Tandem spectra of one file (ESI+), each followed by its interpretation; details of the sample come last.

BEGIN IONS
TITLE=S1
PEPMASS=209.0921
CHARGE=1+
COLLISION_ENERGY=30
209.0927 84 precursor
192.0662 65 C10H10NO3+ (NH3 lost)
191.1186 7
191.0821 10
191.0707 5
181.0979 18
174.0556 28 C10H8NO2+ (H2O + NH3 lost)
164.0713 12 C9H10NO2+ (CH3NO lost)
163.0871 24 C9H11N2O+ (CH2O2 lost)
150.0555 31 C8H8NO2+ (C2H5NO lost)
146.0605 47 C9H8NO+ (CH5NO2 lost)
137.1077 29
137.0461 15
136.0762 47 C8H10NO+ (C2H3NO2 lost)
121.0651 6
120.0448 16 C7H6NO+ (C3H7NO2 lost)
118.0654 6 C8H8N+ (C2H5NO3 lost)
110.0716 6
94.0654 100 C6H8N+ (C4H5NO3 lost)
84.0810 16
74.0239 16 C2H4NO2+ (C8H9NO lost)
70.0654 17
END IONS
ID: Tentative: Kynurenine (C10H12N2O3, [M+H]+), Nc1ccccc1C(=O)CC(N)C(=O)O, or a close isomer.

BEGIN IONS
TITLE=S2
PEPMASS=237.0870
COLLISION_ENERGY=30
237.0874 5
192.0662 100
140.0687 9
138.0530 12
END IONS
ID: No confident match or formula.

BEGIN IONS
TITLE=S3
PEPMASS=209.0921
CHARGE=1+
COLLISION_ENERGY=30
209.0928 74 precursor
192.0662 73 C10H10NO3+ (NH3 lost)
191.1186 9
191.0819 15
181.0978 19
174.0555 28 C10H8NO2+ (H2O + NH3 lost)
164.1190 7
164.0711 14 C9H10NO2+ (CH3NO lost)
163.0873 23 C9H11N2O+ (CH2O2 lost)
150.0556 31 C8H8NO2+ (C2H5NO lost)
146.0606 49 C9H8NO+ (CH5NO2 lost)
137.1077 15
137.0461 8
136.0763 43 C8H10NO+ (C2H3NO2 lost)
121.0652 10
120.0449 19 C7H6NO+ (C3H7NO2 lost)
110.0716 11
99.0080 8 C4H3O3+ (C6H10N2 lost)
94.0655 100 C6H8N+ (C4H5NO3 lost)
84.0811 18
74.0240 15 C2H4NO2+ (C8H9NO lost)
70.0654 20
END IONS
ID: [M+H]+ of C10H12N2O3. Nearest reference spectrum Kynurenine, Nc1ccccc1C(=O)CC(N)C(=O)O; the fit is partial, so an isomer is as likely. (Organic oxygen compounds / Organooxygen compounds).

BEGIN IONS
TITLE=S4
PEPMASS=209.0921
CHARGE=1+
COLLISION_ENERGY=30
209.0926 100 precursor
192.0664 59 C10H10NO3+ (NH3 lost)
191.1185 13
191.0821 16
181.0981 25
174.0556 32 C10H8NO2+ (H2O + NH3 lost)
164.1188 10
164.0715 12 C9H10NO2+ (CH3NO lost)
163.0871 21 C9H11N2O+ (CH2O2 lost)
150.0555 20 C8H8NO2+ (C2H5NO lost)
149.0964 8
146.0605 40 C9H8NO+ (CH5NO2 lost)
137.1077 13
137.0464 8
136.0762 41 C8H10NO+ (C2H3NO2 lost)
121.0651 10
120.0449 16 C7H6NO+ (C3H7NO2 lost)
110.0716 16
94.0654 84 C6H8N+ (C4H5NO3 lost)
84.0810 17
74.0239 10 C2H4NO2+ (C8H9NO lost)
70.0654 18
END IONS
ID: Level 3: C10H12N2O3 | [M+H]+ | Kynurenine or isomer | Nc1ccccc1C(=O)CC(N)C(=O)O. (Organic oxygen compounds > Organooxygen compounds).

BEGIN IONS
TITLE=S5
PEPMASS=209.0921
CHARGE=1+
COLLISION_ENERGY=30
209.0927 97 precursor
192.0663 73 C10H10NO3+ (NH3 lost)
191.1185 9
191.0819 17
181.0976 14
174.0557 32 C10H8NO2+ (H2O + NH3 lost)
164.0714 13 C9H10NO2+ (CH3NO lost)
163.0874 18 C9H11N2O+ (CH2O2 lost)
150.0556 30 C8H8NO2+ (C2H5NO lost)
149.0602 6
146.0606 52 C9H8NO+ (CH5NO2 lost)
137.1079 17
137.0462 9
136.0762 51 C8H10NO+ (C2H3NO2 lost)
121.0653 7
120.0448 17 C7H6NO+ (C3H7NO2 lost)
110.0717 10
94.0654 100 C6H8N+ (C4H5NO3 lost)
84.0810 16
74.0240 16 C2H4NO2+ (C8H9NO lost)
70.0654 16
59.0494 6
END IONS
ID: C10H12N2O3, [M+H]+: Kynurenine or an isomer (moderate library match). Nc1ccccc1C(=O)CC(N)C(=O)O. Class: Organic oxygen compounds / Organooxygen compounds.

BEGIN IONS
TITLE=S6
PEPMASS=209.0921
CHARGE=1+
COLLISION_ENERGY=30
209.0926 92 precursor
192.0662 74 C10H10NO3+ (NH3 lost)
191.1185 14
191.0820 14
181.0978 23
174.0555 26 C10H8NO2+ (H2O + NH3 lost)
164.1186 9
164.0713 10 C9H10NO2+ (CH3NO lost)
163.0872 21 C9H11N2O+ (CH2O2 lost)
150.0556 28 C8H8NO2+ (C2H5NO lost)
146.0606 46 C9H8NO+ (CH5NO2 lost)
137.1078 17
137.0462 9
136.0762 44 C8H10NO+ (C2H3NO2 lost)
121.0651 12
120.0449 18 C7H6NO+ (C3H7NO2 lost)
110.0715 14
94.0654 100 C6H8N+ (C4H5NO3 lost)
84.0810 17
74.0238 10 C2H4NO2+ (C8H9NO lost)
70.0654 20
59.0493 8
END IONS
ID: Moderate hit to Kynurenine, Nc1ccccc1C(=O)CC(N)C(=O)O; C10H12N2O3 as [M+H]+. The formula is firmer than the structure. (Organic oxygen compounds / Organooxygen compounds).

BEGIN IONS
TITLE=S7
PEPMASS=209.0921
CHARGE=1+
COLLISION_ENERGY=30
209.0927 92 precursor
192.0663 13 C10H10NO3+ (NH3 lost)
191.1190 12
191.0810 15
181.1346 5
181.0979 24 C9H13N2O2+ (CO lost)
177.0552 7
164.0711 5 C9H10NO2+ (CH3NO lost)
163.0871 11 C9H11N2O+ (CH2O2 lost)
149.0967 5
137.1078 100 C8H13N2+ (C2O3 lost)
137.0463 22
136.0762 8 C8H10NO+ (C2H3NO2 lost)
121.0652 9 C8H9O+ (C2H4N2O2 lost)
110.0715 10
94.0655 16 C6H8N+ (C4H5NO3 lost)
87.0442 6 C4H7O2+ (C6H6N2O lost)
86.0966 7
84.0810 20 C5H10N+ (C5H3NO3 lost)
84.0446 6 C4H6NO+ (C6H7NO2 lost)
72.0810 6 C4H10N+ (C6H3NO3 lost)
70.0654 40 C4H8N+ (C6H5NO3 lost)
END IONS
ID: Ion formula C10H13N2O3+; adduct and structure open.

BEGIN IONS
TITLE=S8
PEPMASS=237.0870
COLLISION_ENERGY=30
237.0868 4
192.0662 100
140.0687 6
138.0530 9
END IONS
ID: No confident match or formula.

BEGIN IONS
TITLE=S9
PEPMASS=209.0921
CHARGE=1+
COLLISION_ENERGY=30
209.0928 85 precursor
192.0662 73 C10H10NO3+ (NH3 lost)
191.1186 9
191.0820 15
181.0978 22
174.0556 31 C10H8NO2+ (H2O + NH3 lost)
164.0711 12 C9H10NO2+ (CH3NO lost)
163.0871 23 C9H11N2O+ (CH2O2 lost)
150.0556 32 C8H8NO2+ (C2H5NO lost)
146.0605 48 C9H8NO+ (CH5NO2 lost)
137.1078 30
137.0463 14
136.0762 57 C8H10NO+ (C2H3NO2 lost)
121.0651 8
120.0448 20 C7H6NO+ (C3H7NO2 lost)
118.0654 8 C8H8N+ (C2H5NO3 lost)
110.0716 8
99.0080 11 C4H3O3+ (C6H10N2 lost)
94.0654 100 C6H8N+ (C4H5NO3 lost)
84.0811 11
74.0239 16 C2H4NO2+ (C8H9NO lost)
70.0653 22
END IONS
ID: C10H12N2O3, [M+H]+: Kynurenine or an isomer (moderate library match). c1(N)ccccc1C(=O)CC(N)C(=O)O. Class: Organooxygen compounds.

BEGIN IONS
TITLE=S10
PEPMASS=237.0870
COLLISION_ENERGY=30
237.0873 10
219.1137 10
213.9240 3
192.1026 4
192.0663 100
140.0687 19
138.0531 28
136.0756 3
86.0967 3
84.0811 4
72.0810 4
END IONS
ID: Not annotated.

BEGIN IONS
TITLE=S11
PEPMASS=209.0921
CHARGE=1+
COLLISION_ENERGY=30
209.0927 89 precursor
192.0663 81 C10H10NO3+ (NH3 lost)
191.1186 12
191.0822 15
181.0976 20
174.0557 34 C10H8NO2+ (H2O + NH3 lost)
164.1188 7
164.0714 12 C9H10NO2+ (CH3NO lost)
163.0872 21 C9H11N2O+ (CH2O2 lost)
150.0557 31 C8H8NO2+ (C2H5NO lost)
146.0606 56 C9H8NO+ (CH5NO2 lost)
137.1078 21
137.0461 8
136.0763 58 C8H10NO+ (C2H3NO2 lost)
121.0652 7
120.0449 23 C7H6NO+ (C3H7NO2 lost)
110.0716 8
99.0079 9 C4H3O3+ (C6H10N2 lost)
94.0655 100 C6H8N+ (C4H5NO3 lost)
84.0811 15
74.0240 15 C2H4NO2+ (C8H9NO lost)
70.0654 18
END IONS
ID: Formula C10H12N2O3, ion [M+H]+. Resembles Kynurenine (Nc1ccccc1C(=O)CC(N)C(=O)O) but not peak for peak; possibly an isomer.

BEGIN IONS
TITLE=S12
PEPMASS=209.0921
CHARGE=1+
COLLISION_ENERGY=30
209.0927 68 precursor
192.0662 66 C10H10NO3+ (NH3 lost)
191.1186 7
191.0819 13
181.0979 18
174.0557 31 C10H8NO2+ (H2O + NH3 lost)
164.0713 11 C9H10NO2+ (CH3NO lost)
163.0871 20 C9H11N2O+ (CH2O2 lost)
150.0555 30 C8H8NO2+ (C2H5NO lost)
146.0605 45 C9H8NO+ (CH5NO2 lost)
137.1078 26
137.0464 14
136.0762 41 C8H10NO+ (C2H3NO2 lost)
121.0651 9
120.0448 18 C7H6NO+ (C3H7NO2 lost)
110.0715 7
99.0080 7 C4H3O3+ (C6H10N2 lost)
94.0654 100 C6H8N+ (C4H5NO3 lost)
84.0811 13
74.0240 11 C2H4NO2+ (C8H9NO lost)
70.0654 16
59.0493 6
END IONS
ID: Tentative: Kynurenine (C10H12N2O3, [M+H]+), C(N)(CC(=O)c1ccccc1N)C(=O)O, or a close isomer. Class: Organic oxygen compounds > Organooxygen compounds.

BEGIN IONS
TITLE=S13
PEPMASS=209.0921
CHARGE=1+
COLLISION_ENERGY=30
209.0927 79 precursor
192.0662 62 C10H10NO3+ (NH3 lost)
191.1186 12
191.0822 10
181.0979 17
174.0556 27 C10H8NO2+ (H2O + NH3 lost)
164.1189 5
164.0712 11 C9H10NO2+ (CH3NO lost)
163.0872 21 C9H11N2O+ (CH2O2 lost)
150.0555 26 C8H8NO2+ (C2H5NO lost)
146.0606 40 C9H8NO+ (CH5NO2 lost)
137.1078 16
137.0463 12
136.0761 47 C8H10NO+ (C2H3NO2 lost)
121.0651 8
120.0447 16 C7H6NO+ (C3H7NO2 lost)
110.0716 11
99.0080 6 C4H3O3+ (C6H10N2 lost)
94.0654 100 C6H8N+ (C4H5NO3 lost)
84.0810 13
74.0240 12 C2H4NO2+ (C8H9NO lost)
70.0654 18
END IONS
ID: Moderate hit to Kynurenine, Nc1ccccc1C(=O)CC(N)C(=O)O; C10H12N2O3 as [M+H]+. The formula is firmer than the structure. Belongs to Organic oxygen compounds / Organooxygen compounds.

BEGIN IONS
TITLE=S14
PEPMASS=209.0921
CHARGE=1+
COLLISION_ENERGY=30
209.0926 100 precursor
192.0663 58 C10H10NO3+ (NH3 lost)
191.1180 18
191.0820 21
181.0975 20
174.0557 21 C10H8NO2+ (H2O + NH3 lost)
164.1185 9
164.0710 10 C9H10NO2+ (CH3NO lost)
163.0871 20 C9H11N2O+ (CH2O2 lost)
150.0555 23 C8H8NO2+ (C2H5NO lost)
146.0605 36 C9H8NO+ (CH5NO2 lost)
137.1081 16
136.0762 40 C8H10NO+ (C2H3NO2 lost)
121.0652 12
120.0447 15 C7H6NO+ (C3H7NO2 lost)
110.0717 16
99.0078 9 C4H3O3+ (C6H10N2 lost)
94.0654 75 C6H8N+ (C4H5NO3 lost)
84.0811 22
74.0239 9 C2H4NO2+ (C8H9NO lost)
70.0654 25
59.0493 11
END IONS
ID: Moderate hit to Kynurenine, Nc1ccccc1C(=O)CC(N)C(=O)O; C10H12N2O3 as [M+H]+. The formula is firmer than the structure. Belongs to Organic oxygen compounds / Organooxygen compounds.

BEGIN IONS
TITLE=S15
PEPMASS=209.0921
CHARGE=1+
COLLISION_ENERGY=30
209.0927 100 precursor
192.1027 8
192.0662 61 C10H10NO3+ (NH3 lost)
191.1180 11
191.0817 15
181.0976 23
174.0556 30 C10H8NO2+ (H2O + NH3 lost)
164.0708 11 C9H10NO2+ (CH3NO lost)
163.0870 19 C9H11N2O+ (CH2O2 lost)
150.0555 25 C8H8NO2+ (C2H5NO lost)
146.0605 45 C9H8NO+ (CH5NO2 lost)
137.1077 50
137.0463 23
136.0762 42 C8H10NO+ (C2H3NO2 lost)
121.0651 9
120.0447 17 C7H6NO+ (C3H7NO2 lost)
110.0715 9
94.0654 88 C6H8N+ (C4H5NO3 lost)
86.0965 11
84.0810 22
74.0239 14 C2H4NO2+ (C8H9NO lost)
70.0654 28
END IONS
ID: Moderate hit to Kynurenine, c1ccc(N)c(C(=O)CC(N)C(=O)O)c1; C10H12N2O3 as [M+H]+. The formula is firmer than the structure. Belongs to Organic oxygen compounds > Organooxygen compounds.

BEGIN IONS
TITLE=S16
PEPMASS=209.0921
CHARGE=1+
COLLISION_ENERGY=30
209.0927 100 precursor
192.0663 64 C10H10NO3+ (NH3 lost)
191.1185 11
191.0818 19
181.0976 23
174.0557 27 C10H8NO2+ (H2O + NH3 lost)
164.1185 8
164.0712 14 C9H10NO2+ (CH3NO lost)
163.0873 19 C9H11N2O+ (CH2O2 lost)
150.0555 29 C8H8NO2+ (C2H5NO lost)
146.0606 45 C9H8NO+ (CH5NO2 lost)
137.1077 18
137.0460 10
136.0761 41 C8H10NO+ (C2H3NO2 lost)
121.0650 8
120.0448 13 C7H6NO+ (C3H7NO2 lost)
110.0715 12
99.0080 8 C4H3O3+ (C6H10N2 lost)
94.0654 83 C6H8N+ (C4H5NO3 lost)
84.0810 18
74.0239 10 C2H4NO2+ (C8H9NO lost)
70.0654 19
END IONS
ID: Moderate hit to Kynurenine, Nc1ccccc1C(=O)CC(N)C(=O)O; C10H12N2O3 as [M+H]+. The formula is firmer than the structure.

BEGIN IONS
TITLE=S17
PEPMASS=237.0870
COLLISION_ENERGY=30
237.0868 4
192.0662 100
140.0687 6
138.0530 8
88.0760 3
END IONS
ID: Not annotated.

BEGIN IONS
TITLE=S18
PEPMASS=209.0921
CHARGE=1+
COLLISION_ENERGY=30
209.0928 100 precursor
192.0663 33 C10H10NO3+ (NH3 lost)
191.1185 17
191.0821 20 C10H11N2O2+ (H2O lost)
181.0978 25 C9H13N2O2+ (CO lost)
174.0554 8 C10H8NO2+ (H2O + NH3 lost)
163.0872 15 C9H11N2O+ (CH2O2 lost)
150.0554 9 C8H8NO2+ (C2H5NO lost)
146.0606 16 C9H8NO+ (CH5NO2 lost)
137.1078 72 C8H13N2+ (C2O3 lost)
137.0462 20
136.0763 19 C8H10NO+ (C2H3NO2 lost)
121.0652 9 C8H9O+ (C2H4N2O2 lost)
94.0654 34 C6H8N+ (C4H5NO3 lost)
87.0443 7 C4H7O2+ (C6H6N2O lost)
86.0967 7
84.0810 21 C5H10N+ (C5H3NO3 lost)
84.0447 11 C4H6NO+ (C6H7NO2 lost)
74.0238 7 C2H4NO2+ (C8H9NO lost)
72.0810 6 C4H10N+ (C6H3NO3 lost)
70.0653 36 C4H8N+ (C6H5NO3 lost)
59.0493 7 C3H7O+ (C7H6N2O2 lost)
END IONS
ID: Ion formula C10H13N2O3+; adduct and structure open.

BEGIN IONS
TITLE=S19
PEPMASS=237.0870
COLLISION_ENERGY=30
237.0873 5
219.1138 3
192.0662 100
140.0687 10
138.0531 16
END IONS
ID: Unknown.

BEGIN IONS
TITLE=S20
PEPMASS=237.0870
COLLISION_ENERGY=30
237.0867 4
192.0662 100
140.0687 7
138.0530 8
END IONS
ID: No annotation.

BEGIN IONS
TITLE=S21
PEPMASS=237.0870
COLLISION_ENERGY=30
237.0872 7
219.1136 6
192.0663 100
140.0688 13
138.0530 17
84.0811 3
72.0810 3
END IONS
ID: No confident match or formula.

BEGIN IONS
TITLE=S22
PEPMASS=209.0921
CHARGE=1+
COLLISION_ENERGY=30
209.0927 86 precursor
192.1021 7
192.0662 60 C10H10NO3+ (NH3 lost)
191.1182 12
191.0821 18
181.0977 23
174.0557 24 C10H8NO2+ (H2O + NH3 lost)
164.0712 7 C9H10NO2+ (CH3NO lost)
163.0871 20 C9H11N2O+ (CH2O2 lost)
150.0555 29 C8H8NO2+ (C2H5NO lost)
146.0606 44 C9H8NO+ (CH5NO2 lost)
137.1078 37
137.0463 17
136.0761 51 C8H10NO+ (C2H3NO2 lost)
120.0448 18 C7H6NO+ (C3H7NO2 lost)
94.0654 100 C6H8N+ (C4H5NO3 lost)
87.0443 8
84.0811 17
84.0446 7
74.0240 10 C2H4NO2+ (C8H9NO lost)
70.0654 28
59.0494 7
END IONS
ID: [M+H]+ of C10H12N2O3. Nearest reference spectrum Kynurenine, O=C(O)C(N)CC(=O)c1ccccc1N; the fit is partial, so an isomer is as likely. Belongs to Organooxygen compounds.

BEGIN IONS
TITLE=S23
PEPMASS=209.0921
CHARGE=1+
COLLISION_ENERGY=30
209.0927 100 precursor
192.0662 42 C10H10NO3+ (NH3 lost)
191.1185 13
191.0821 23 C10H11N2O2+ (H2O lost)
191.0709 7
181.1339 9
181.0978 21 C9H13N2O2+ (CO lost)
174.0558 17 C10H8NO2+ (H2O + NH3 lost)
164.1189 17
164.0710 12 C9H10NO2+ (CH3NO lost)
163.0872 13 C9H11N2O+ (CH2O2 lost)
150.0556 14 C8H8NO2+ (C2H5NO lost)
149.0602 13 C9H9O2+ (CH4N2O lost)
146.0605 24 C9H8NO+ (CH5NO2 lost)
136.0763 29 C8H10NO+ (C2H3NO2 lost)
125.0716 7 C6H9N2O+ (C4H4O2 lost)
121.0653 11 C8H9O+ (C2H4N2O2 lost)
120.0450 12 C7H6NO+ (C3H7NO2 lost)
110.0716 20
94.0655 37 C6H8N+ (C4H5NO3 lost)
84.0811 15 C5H10N+ (C5H3NO3 lost)
70.0653 17 C4H8N+ (C6H5NO3 lost)
END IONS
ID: Ion formula C10H13N2O3+; adduct and structure open.

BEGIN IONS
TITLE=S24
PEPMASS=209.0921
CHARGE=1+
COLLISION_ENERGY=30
209.0927 94 precursor
192.1025 7
192.0662 77 C10H10NO3+ (NH3 lost)
191.1188 9
191.0820 18
181.0982 24
174.0556 35 C10H8NO2+ (H2O + NH3 lost)
164.0709 9 C9H10NO2+ (CH3NO lost)
163.0872 30 C9H11N2O+ (CH2O2 lost)
150.0555 32 C8H8NO2+ (C2H5NO lost)
146.0606 51 C9H8NO+ (CH5NO2 lost)
137.1078 36
137.0464 18
136.0762 53 C8H10NO+ (C2H3NO2 lost)
121.0651 10
120.0448 21 C7H6NO+ (C3H7NO2 lost)
110.0715 9
99.0080 9 C4H3O3+ (C6H10N2 lost)
94.0654 100 C6H8N+ (C4H5NO3 lost)
84.0810 20
74.0240 13 C2H4NO2+ (C8H9NO lost)
70.0654 21
END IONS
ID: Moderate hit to Kynurenine, Nc1ccccc1C(=O)CC(N)C(=O)O; C10H12N2O3 as [M+H]+. The formula is firmer than the structure.

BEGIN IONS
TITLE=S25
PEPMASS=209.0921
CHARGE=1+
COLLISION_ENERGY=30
209.0930 100 precursor
192.1024 8
192.0662 19 C10H10NO3+ (NH3 lost)
191.1188 15
191.0822 16 C10H11N2O2+ (H2O lost)
181.0979 27 C9H13N2O2+ (CO lost)
164.0713 9 C9H10NO2+ (CH3NO lost)
163.0874 12 C9H11N2O+ (CH2O2 lost)
150.0555 10 C8H8NO2+ (C2H5NO lost)
146.0606 17 C9H8NO+ (CH5NO2 lost)
137.1078 89 C8H13N2+ (C2O3 lost)
137.0463 24
136.0761 14 C8H10NO+ (C2H3NO2 lost)
124.0397 7 C6H6NO2+ (C4H7NO lost)
121.0652 8 C8H9O+ (C2H4N2O2 lost)
110.0718 7
94.0655 25 C6H8N+ (C4H5NO3 lost)
93.0701 7 C7H9+ (C3H4N2O3 lost)
86.0967 7
84.0810 19 C5H10N+ (C5H3NO3 lost)
84.0447 11 C4H6NO+ (C6H7NO2 lost)
70.0654 40 C4H8N+ (C6H5NO3 lost)
END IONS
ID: Ion formula C10H13N2O3+; adduct and structure open.

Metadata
Acquired on: Thermo Orbitrap Exploris 480
This injection: clinical group: ME/CFS patient; material: feces; extract: 50% methanol, C18 solid phase extraction; condition: MECFS; sample source: Fecal sample; chromatography: Reversed phase; CORTECS UPLC T3 (50 x 2.1mm, 1.6um)
Data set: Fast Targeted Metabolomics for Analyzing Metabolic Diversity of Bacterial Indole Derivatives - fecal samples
